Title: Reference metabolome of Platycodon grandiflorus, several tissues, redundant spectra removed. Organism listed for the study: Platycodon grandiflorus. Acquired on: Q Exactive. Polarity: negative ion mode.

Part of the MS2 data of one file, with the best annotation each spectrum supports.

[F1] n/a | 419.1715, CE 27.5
59.0138:3 68.9866:9 68.9907:2 71.0137:2 137.0249:9[C7H5O3-] 139.0040:2 145.0296:4 147.0453:5[C9H7O2-] 151.0404:7[C8H7O3-] 152.0488:2 153.0202:2 153.0562:2 163.0403:6[C9H7O3-] 166.0635:2 173.0243:3 174.0321:7 175.0403:31[C10H7O3-] 176.0480:10[C10H8O3-•] 177.0552:2 180.0428:13[C9H8O4-•] 188.0478:6 189.0561:11[C11H9O3-] 190.0636:34[C11H10O3-•] 191.0716:20[C11H11O3-] 192.0424:2 193.0508:12[C10H9O4-] 194.0587:11[C10H10O4-•] 203.0721:2 205.0871:22[C12H13O3-] 206.0910:2 207.0661:10[C11H11O4-] 208.0743:14[C11H12O4-•] 222.0889:2 374.1364:5 389.1610:100[C21H25O7- loss of CH2O] 390.1648:12
Interpretation: Likely formula C22H28O8 ([M-H]-, ion C22H27O8-).
Ranked candidates for C22H28O8 [M-H]-: COc1cc(CC2COC(c3cc(OC)c(O)c(OC)c3)C2CO)cc(OC)c1O, p=0.43 | other, p=0.57

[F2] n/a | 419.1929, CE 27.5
59.0139:100[C2H3O2-] 60.0173:1 71.0137:2 73.0295:11[C3H5O2-] 75.0087:3 101.0245:1 117.0196:2 135.0302:10[C4H7O5-] 151.0400:3 207.1392:7[C13H19O2-] 209.1183:1 225.1498:9[C13H21O3-] 227.1292:23[C12H19O4-] 228.1331:1 237.7487:1 251.1288:4 257.0826:2 269.1395:3 283.1554:25[C15H23O5-] 284.1584:3 301.1659:86[C15H25O6-] 302.1688:7 419.1906:12[precursor]
Interpretation: Tentative composition C19H31O10-.

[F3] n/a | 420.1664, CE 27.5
59.0138:100[C2H3O2-] 71.0139:21[C3H3O2-] 85.0296:18[C4H5O2-] 89.0243:16[C3H5O3-] 89.0398:16[C7H5-] 101.0241:12[C4H5O3-] 107.0515:7[C7H7O-] 142.1843:8 317.2164:8 361.9385:9
Interpretation: Tentative composition C21H26NO8-.

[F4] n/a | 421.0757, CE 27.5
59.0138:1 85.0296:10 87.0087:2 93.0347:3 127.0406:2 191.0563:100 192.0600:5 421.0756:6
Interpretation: Not annotated.

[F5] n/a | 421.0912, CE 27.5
59.0139:33[C2H3O2-] 71.0138:9[C3H3O2-] 72.9931:6[C2HO3-] 73.0296:3 85.0294:3 89.0245:5[C3H5O3-] 93.0347:3 99.0089:10[C4H3O3-] 99.0453:3 101.0247:4[C4H5O3-] 101.0609:3 121.0300:3 125.0240:4 125.0608:8[C7H9O2-] 135.0301:6[C4H7O5-] 149.0247:25[C8H5O3-] 150.0323:4 152.0118:5 163.0405:7[C9H7O3-] 164.0483:27[C9H8O3-•] 165.0552:4[C9H9O3-] 179.0710:10[C10H11O3-] 180.0667:5 181.0126:4 185.0820:6[C9H13O4-] 193.0142:12[C9H5O5-] 205.0360:6[C7H9O7-] 208.0378:29[C10H8O5-•] 223.0614:100[C11H11O5-] 224.0635:6 227.0175:25 241.1084:4 243.1239:6[C12H19O5-] 245.0277:7 303.1458:31 404.1832:3
Interpretation: Likely formula C17H22O10 ([M+Cl]-, ion C17H22ClO10-).
